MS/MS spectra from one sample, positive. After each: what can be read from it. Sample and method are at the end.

{"Spectrum": 1, "PrecMz": 636.5537, "PrecursorCharge": "1+", "Ce": 20, "m_z": [109.1006,121.0984,135.1133,175.1500,263.2424,337.2706,338.2745,339.2630,339.2861,340.2903,341.2940,601.5225,602.5136,602.5397], "y": [7,18,7,4,5,70,14,10,100,19,9,52,10,11], "assignment": ["C8H13+","","","C13H19+","","C21H37O3+","","","C21H39O3+","","","C39H69O4+","C38H68NO4+",""]}
Result: diacylglycerol; DG 18:1_18:2; C39H70O5; [M+NH4]+. Retention 309 s.

{"Spectrum": 2, "PrecMz": 636.5537, "PrecursorCharge": "1+", "Ce": 20, "m_z": [109.0599,121.1017,135.1185,263.2386,265.2552,337.2759,338.2823,339.2193,339.2850,340.2899,601.5161,602.5057,602.5414,603.5209], "y": [5,6,11,5,5,79,9,4,100,12,52,6,8,5], "assignment": ["","C9H13+","C10H15+","C18H31O+","C18H33O+","C21H37O3+","C24H36N+","","","","C39H69O4+","","",""]}
Result: Head-group and chain ions give diacylglycerol: DG 18:1_18:2, C39H70O5, [M+NH4]+. Retention 309 s.

{"Spectrum": 3, "PrecMz": 636.5551, "PrecursorCharge": "1+", "Ce": 20, "m_z": [107.0889,135.1205,149.1292,263.2398,337.2694,338.2691,338.2883,339.2882,340.2870,340.3041,441.3947,508.5541,601.5208,602.5272], "y": [6,5,4,10,68,17,5,100,8,7,11,5,30,17], "assignment": ["","","","C18H31O+","","C20H36NO3+","","C21H39O3+","C20H38NO3+","","C27H53O4+","","C39H69O4+",""]}
Result: [M+NH4]+ of DG 18:1_18:2, C39H70O5 (rule-based lipid annotation). Retention 310 s.

{"Spectrum": 4, "PrecMz": 636.5551, "PrecursorCharge": "1+", "Ce": 20, "m_z": [119.0842,121.1007,203.1663,337.2119,337.2465,337.2731,338.2866,339.2876,340.2811,340.2999,601.5050,601.5353,602.5123,619.4966], "y": [7,8,9,8,12,77,10,100,15,13,27,28,23,21], "assignment": ["C9H11+","C9H13+","","","","C21H37O3+","C24H36N+","C21H39O3+","C20H38NO3+","C24H38N+","","","C38H68NO4+",""]}
Result: Composition C39H74NO5+; not identified further. Likely class: Glycerolipids. Retention 310 s.

{"Spectrum": 5, "PrecMz": 636.5548, "PrecursorCharge": "1+", "Ce": 20, "m_z": [121.0989,245.2259,337.2726,338.0374,338.2606,338.2747,338.2930,339.2860,339.3011,340.2938,601.5175,602.5163,602.5434,603.5266], "y": [8,8,71,11,9,20,16,100,37,23,60,35,13,12], "assignment": ["","C18H29+","C21H37O3+","","","","","C21H39O3+","C25H39+","","C39H69O4+","C38H68NO4+","",""]}
Result: Composition C39H74NO5+; not identified further. Likely class: Glycerolipids. Retention 310 s.

{"Spectrum": 6, "PrecMz": 636.5548, "PrecursorCharge": "1+", "Ce": 20, "m_z": [109.0973,135.1091,175.1509,209.1500,337.2739,338.2737,339.2831,339.3044,340.2953,341.2950,601.4939,601.5249,602.0055,602.5186], "y": [8,14,7,7,100,17,82,26,17,7,11,54,15,38], "assignment": ["","","","","C21H37O3+","","","C25H39+","","","","C39H69O4+","","C38H68NO4+"]}
Result: Composition C39H74NO5+; not identified further. Likely class: Glycerolipids. Retention 310 s.

{"Spectrum": 7, "PrecMz": 636.5547, "PrecursorCharge": "1+", "Ce": 20, "m_z": [109.1010,239.7584,247.2288,247.2424,263.2231,337.2718,338.2773,339.2878,339.3005,601.5090,601.5351,602.4747,602.5160,602.5438], "y": [16,50,28,18,42,100,26,91,74,65,35,22,29,18], "assignment": ["C8H13+","","C14H31O3+","C18H31+","C14H31O4+","C21H37O3+","","C21H39O3+","","","","","C38H68NO4+",""]}
Result: Composition C39H74NO5+; not identified further. Likely class: Glycerolipids. Retention 311 s.

{"Spectrum": 8, "PrecMz": 636.5547, "PrecursorCharge": "1+", "Ce": 20, "m_z": [109.1018,111.1160,121.1005,123.1140,133.0995,265.2436,306.2495,337.2648,338.2737,339.2905,340.2859,601.5211,602.5289,603.5186], "y": [15,9,11,8,7,7,6,99,18,100,23,62,21,7], "assignment": ["C8H13+","C8H15+","C9H13+","","C10H13+","","","","","C21H39O3+","C20H38NO3+","C39H69O4+","",""]}
Result: Composition C39H74NO5+; not identified further. Likely class: Glycerolipids. Retention 311 s.

{"Spectrum": 9, "PrecMz": 612.5553, "PrecursorCharge": "1+", "Ce": 20, "m_z": [128.8666,135.1156,177.1662,313.2704,313.2985,314.2600,314.2838,316.2516,339.2751,339.2908,340.2952,577.5090,577.5430,578.5352], "y": [15,8,6,100,8,11,7,13,43,79,14,68,15,11], "assignment": ["","C10H15+","","C19H37O3+","","","C22H36N+","C17H34NO4+","","C21H39O3+","","","",""]}
Result: Composition C37H74NO5+; not identified further. Likely class: Glycerolipids. Retention 321 s.

{"Spectrum": 10, "PrecMz": 612.5553, "PrecursorCharge": "1+", "Ce": 20, "m_z": [145.0996,239.2386,313.2473,313.2736,314.2575,314.2736,339.2857,339.3183,340.2854,422.9306,577.5168,578.5033,578.5261,578.5530], "y": [6,7,7,76,12,15,100,12,25,5,54,8,12,7], "assignment": ["C11H13+","C16H31O+","","C19H37O3+","","","C21H39O3+","","C20H38NO3+","","C37H69O4+","","",""]}
Result: Composition C37H74NO5+; not identified further. Likely class: Glycerolipids. Retention 321 s.

{"Spectrum": 11, "PrecMz": 612.5548, "PrecursorCharge": "1+", "Ce": 20, "m_z": [109.0984,109.1078,121.1057,123.1125,151.1505,239.2239,313.2739,314.2823,339.2829,339.2982,340.2885,340.3044,577.5214,578.5219], "y": [7,12,6,11,6,9,100,19,52,45,28,8,71,23], "assignment": ["","","","","","","C19H37O3+","C22H36N+","","","C20H38NO3+","","C37H69O4+",""]}
Result: Composition C37H74NO5+; not identified further. Likely class: Glycerolipids. Retention 322 s.

{"Spectrum": 12, "PrecMz": 612.5548, "PrecursorCharge": "1+", "Ce": 20, "m_z": [109.1042,111.1153,135.1131,153.1340,239.2348,265.2480,313.2720,314.2695,339.2903,340.2864,340.3061,577.5166,578.4470,578.5135], "y": [8,3,3,3,14,4,90,6,100,21,7,40,3,18], "assignment": ["","","","","C16H31O+","","C19H37O3+","C18H36NO3+","C21H39O3+","C20H38NO3+","","C37H69O4+","","C36H68NO4+"]}
Result: Composition C37H74NO5+; not identified further. Likely class: Glycerolipids. Retention 322 s.

{"Spectrum": 13, "PrecMz": 612.5546, "PrecursorCharge": "1+", "Ce": 20, "m_z": [109.1049,123.1151,177.1638,239.2342,247.2456,313.2702,314.2789,339.2888,340.2931,340.3044,577.4928,577.5178,578.5085,578.5359], "y": [6,4,4,5,4,100,11,67,17,5,22,50,16,11], "assignment": ["","","","","","","","C21H39O3+","","","","C37H69O4+","C36H68NO4+",""]}
Result: Lipid: DG 16:0_18:1 (C37H70O5, [M+NH4]+). Retention 322 s.

{"Spectrum": 14, "PrecMz": 612.5546, "PrecursorCharge": "1+", "Ce": 20, "m_z": [101.0483,109.1034,121.1031,125.0977,136.1207,149.1359,239.2348,313.2469,313.2748,314.2687,339.2883,340.2740,577.5128,578.5325], "y": [8,12,9,7,6,6,9,12,93,9,100,10,71,28], "assignment": ["","","","C8H13O+","","","C16H31O+","","C19H37O3+","C18H36NO3+","C21H39O3+","","C37H69O4+",""]}
Result: Lipid: DG 16:0_18:1 (C37H70O5, [M+NH4]+). Retention 322 s.

{"Spectrum": 15, "PrecMz": 612.5545, "PrecursorCharge": "1+", "Ce": 20, "m_z": [107.0818,109.1033,121.0984,257.2569,313.2747,314.2802,314.2936,339.2823,339.2982,340.2947,341.2938,577.5162,578.5188,579.5248], "y": [5,10,6,6,100,18,5,42,48,20,7,87,26,5], "assignment": ["","","","","C19H37O3+","","","","","","","C37H69O4+","",""]}
Result: Ion C37H74NO5+, likely [M+NH4]+ of C37H70O5; structure open. Likely class: Glycerolipids. Retention 323 s.

{"Spectrum": 16, "PrecMz": 612.5541, "PrecursorCharge": "1+", "Ce": 20, "m_z": [109.1025,135.1029,135.1172,265.2507,313.2722,313.2878,314.2696,314.2869,339.2547,339.2936,340.2941,577.5182,578.4866,578.5274], "y": [7,7,6,8,100,21,20,9,18,73,13,66,5,15], "assignment": ["C8H13+","C6H15O3+","C10H15+","C18H33O+","C19H37O3+","C23H37+","C18H36NO3+","C22H36N+","","","","C37H69O4+","",""]}
Result: Head-group and chain ions give diacylglycerol: DG 16:0_18:1, C37H70O5, [M+NH4]+. Retention 323 s.

{"Spectrum": 17, "PrecMz": 612.5551, "PrecursorCharge": "1+", "Ce": 20, "m_z": [109.1007,111.1182,121.1007,313.2716,314.2755,339.2893,340.2902,341.3040,577.5062,577.5305,578.5092,578.5300,579.5026,579.5283], "y": [4,4,4,80,12,100,23,4,50,26,6,16,5,4], "assignment": ["C8H13+","","","C19H37O3+","","C21H39O3+","","","","","","","",""]}
Result: Composition C37H74NO5+; not identified further. Likely class: Glycerolipids. Retention 324 s.

{"Spectrum": 18, "PrecMz": 612.5551, "PrecursorCharge": "1+", "Ce": 20, "m_z": [109.1047,135.1170,247.2451,313.2764,314.2789,315.2810,339.2271,339.2894,340.2765,340.2952,341.2926,577.5200,578.5126,579.5287], "y": [8,5,4,100,23,9,5,85,10,19,4,47,36,6], "assignment": ["","C10H15+","","","","","","C21H39O3+","","","","C37H69O4+","C36H68NO4+",""]}
Result: Composition C37H74NO5+; not identified further. Likely class: Glycerolipids. Retention 324 s.

{"Spectrum": 19, "PrecMz": 612.5543, "PrecursorCharge": "1+", "Ce": 20, "m_z": [109.1010,123.1105,135.1158,239.2354,239.2464,313.2737,314.2677,314.2837,339.2909,340.2730,340.2966,577.5200,578.5200,579.5386], "y": [11,4,5,5,6,100,12,12,96,5,17,41,46,7], "assignment": ["C8H13+","","C10H15+","C16H31O+","","C19H37O3+","C18H36NO3+","C22H36N+","C21H39O3+","","","C37H69O4+","C36H68NO4+",""]}
Result: Composition C37H74NO5+; not identified further. Likely class: Glycerolipids. Retention 324 s.

{"Spectrum": 20, "PrecMz": 612.5543, "PrecursorCharge": "1+", "Ce": 20, "m_z": [107.0847,109.0982,109.1078,151.1541,240.2446,265.2550,313.2664,313.2819,314.2724,339.2872,340.2921,577.5160,578.5182,578.5427], "y": [9,5,8,7,5,6,88,40,14,100,16,46,23,7], "assignment": ["C8H11+","","","","","C18H33O+","","","","C21H39O3+","","C37H69O4+","C36H68NO4+",""]}
Result: Composition C37H74NO5+; not identified further. Likely class: Glycerolipids. Retention 325 s.

{"Spectrum": 21, "PrecMz": 612.5553, "PrecursorCharge": "1+", "Ce": 20, "m_z": [107.0850,109.1017,111.1194,124.1217,135.1201,239.2395,265.2646,313.2714,314.2728,335.2670,339.2924,340.2780,577.5262,578.5192], "y": [4,6,6,5,6,8,4,100,10,4,67,52,35,36], "assignment": ["","C8H13+","","","","C16H31O+","","C19H37O3+","","","C21H39O3+","","","C36H68NO4+"]}
Result: Composition C37H74NO5+; not identified further. Likely class: Glycerolipids. Retention 325 s.

{"Spectrum": 22, "PrecMz": 612.5554, "PrecursorCharge": "1+", "Ce": 20, "m_z": [109.1038,121.0627,135.1131,163.1467,257.2391,313.2745,314.2756,339.2909,340.2937,340.7190,577.5200,578.4933,578.5279,579.5272], "y": [14,4,6,5,7,96,13,93,10,7,100,5,16,13], "assignment": ["","","","C12H19+","","C19H37O3+","","C21H39O3+","","","C37H69O4+","","",""]}
Result: Head-group and chain ions give diacylglycerol: DG 16:0_18:1, C37H70O5, [M+NH4]+. Retention 326 s.

{"Spectrum": 23, "PrecMz": 612.5554, "PrecursorCharge": "1+", "Ce": 20, "m_z": [110.0968,139.1169,313.2614,313.2775,313.3899,314.2673,314.2817,339.2865,339.3059,340.2888,577.5020,577.5272,578.5187,579.5189], "y": [37,20,26,58,13,9,20,100,24,43,38,53,27,14], "assignment": ["","","","","","","","C21H39O3+","","","","","C36H68NO4+",""]}
Result: Composition C37H74NO5+; not identified further. Likely class: Glycerolipids. Retention 326 s.

{"Spectrum": 24, "PrecMz": 638.5734, "PrecursorCharge": "1+", "Ce": 20, "m_z": [121.1038,123.1197,140.1499,149.1311,339.2924,340.2975,603.5117,603.5420,604.5381,604.5596,620.6105], "y": [5,2,4,9,100,20,11,16,3,12,3], "assignment": ["","","","C11H17+","","","","","","",""]}
Result: Composition C39H76NO5+; not identified further. Likely class: Glycerolipids. Retention 327 s.

{"Spectrum": 25, "PrecMz": 638.5734, "PrecursorCharge": "1+", "Ce": 20, "m_z": [107.0896,121.1025,135.1207,149.1385,225.7950,254.2200,339.2665,339.2873,340.2953,341.2787,341.3004,603.5342,604.5316,604.5626], "y": [8,5,4,8,9,4,27,100,26,10,4,50,7,6], "assignment": ["","C9H13+","","","","","C24H35O+","C21H39O3+","","","","C39H71O4+","C38H70NO4+",""]}
Result: Fragments are those of a diacylglycerol. Mass fits DG 18:1_18:1, C39H72O5, as [M+NH4]+. Retention 327 s.

{"Spectrum": 26, "PrecMz": 638.5684, "PrecursorCharge": "1+", "Ce": 20, "m_z": [109.1047,110.1060,121.1000,163.1497,265.2503,321.2952,339.2856,339.3022,340.2750,340.2917,603.5342,604.5458,605.5240,605.5609], "y": [4,4,10,6,5,3,100,29,4,15,37,7,4,4], "assignment": ["","","C9H13+","C12H19+","C18H33O+","","C21H39O3+","C25H39+","","","C39H71O4+","","",""]}
Result: DG 18:1_18:1, C39H72O5, [M+NH4]+; diacylglycerol by its class-specific fragments. Double-bond positions are not determined. Retention 328 s.

{"Spectrum": 27, "PrecMz": 638.5670, "PrecursorCharge": "1+", "Ce": 20, "m_z": [107.0869,110.1045,123.1144,135.1198,177.1691,265.2529,339.2789,339.2947,340.2921,341.3038,603.5063,603.5332,604.5344,605.5775], "y": [6,6,5,14,10,6,100,48,27,5,9,31,27,6], "assignment": ["C8H11+","","","","","C18H33O+","","","","C21H41O3+","","C39H71O4+","C38H70NO4+",""]}
Result: Composition C39H76NO5+; not identified further. Likely class: Glycerolipids. Retention 328 s.

{"Spectrum": 28, "PrecMz": 638.5670, "PrecursorCharge": "1+", "Ce": 20, "m_z": [110.0996,121.0940,121.1043,135.1204,265.2514,311.2885,313.3111,339.2910,340.2776,340.2963,603.5320,604.5120,604.5494,605.5297], "y": [6,7,5,7,8,6,6,100,8,28,60,6,4,4], "assignment": ["","","","","C18H33O+","","C20H41O2+","C21H39O3+","","","C39H71O4+","","",""]}
Result: Ion C39H76NO5+, likely [M+NH4]+ of C39H72O5; structure open. Likely class: Glycerolipids. Retention 328 s.

{"Spectrum": 29, "PrecMz": 638.5677, "PrecursorCharge": "1+", "Ce": 20, "m_z": [109.1044,121.0993,123.1187,123.9958,135.1177,149.1270,265.2416,339.2460,339.2864,340.2931,603.5297,603.5543,604.5424,605.5186], "y": [3,5,2,2,3,5,3,3,100,14,11,5,6,2], "assignment": ["","","","","","","","","C21H39O3+","","C39H71O4+","","",""]}
Result: Head-group and chain ions give diacylglycerol: DG 18:1_18:1, C39H72O5, [M+NH4]+. Retention 329 s.

{"Spectrum": 30, "PrecMz": 638.5692, "PrecursorCharge": "1+", "Ce": 20, "m_z": [109.1037,119.0857,121.1031,123.1143,135.1204,135.1264,145.1441,149.1404,151.1500,339.2903,340.2955,603.5302,604.5576,605.5354], "y": [5,4,7,6,7,8,5,5,4,100,54,58,8,4], "assignment": ["","C9H11+","","","","","","","","C21H39O3+","","C39H71O4+","",""]}
Result: DG 18:1_18:1, C39H72O5, [M+NH4]+; diacylglycerol by its class-specific fragments. Retention 329 s.

{"Spectrum": 31, "PrecMz": 856.7044, "PrecursorCharge": "1+", "Ce": 20, "m_z": [121.1031,135.1124,161.1331,175.1551,179.1913,191.1786,200.8310,203.1855,243.2082,257.2216,389.2770,397.3796,398.3798,399.3899], "y": [4,18,6,4,3,5,6,8,4,6,4,100,47,6], "assignment": ["","","C12H17+","","","C14H23+","","","","","","C29H49+","C28H48N+",""]}
Result: Composition C53H94NO7+; not identified further. Likely class: Steroids and steroid derivatives. Retention 354 s.

{"Spectrum": 32, "PrecMz": 856.7044, "PrecursorCharge": "1+", "Ce": 20, "m_z": [135.1136,147.1179,149.1309,161.1302,163.1482,171.1866,203.1808,217.1939,243.2142,261.2641,397.3829,398.3741,398.3931,399.3843], "y": [7,8,6,8,8,6,5,5,4,5,100,8,19,4], "assignment": ["","C11H15+","C11H17+","","","","C15H23+","","","","C29H49+","","","C25H51O3+"]}
Result: Level 3: C53H90O7 | [M+NH4]+ | *OCC1OC(OC2CCC3(C)C(=CCC4C3CCC3(C)C(C(C)CCC(CC)C(C)C)CCC43)C2)C(O)C(O)C1O with * = one 18:2 acyl chain or isomer. Retention 354 s.

{"Spectrum": 33, "PrecMz": 856.7014, "PrecursorCharge": "1+", "Ce": 20, "m_z": [111.1166,135.1169,147.1154,161.1270,184.0681,189.1654,195.1429,203.1781,301.2882,397.3817,398.3567,398.3878,399.3826,675.6494], "y": [3,3,4,4,4,4,4,3,3,100,3,29,3,5], "assignment": ["C8H15+","C10H15+","C11H15+","","","C14H21+","","C15H23+","C22H37+","C29H49+","","","C25H51O3+",""]}
Result: Level 3: C53H90O7 | [M+NH4]+ | *OCC1OC(OC2CCC3(C)C(=CCC4C3CCC3(C)C(C(C)CCC(CC)C(C)C)CCC43)C2)C(O)C(O)C1O with * = one 18:2 acyl chain or isomer. Retention 355 s.

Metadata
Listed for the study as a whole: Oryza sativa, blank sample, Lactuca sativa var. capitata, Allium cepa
Instrument: Waters Xevo G2 Q-Tof
Sample metadata: organism: Allium cepa; tissue: bulb
Data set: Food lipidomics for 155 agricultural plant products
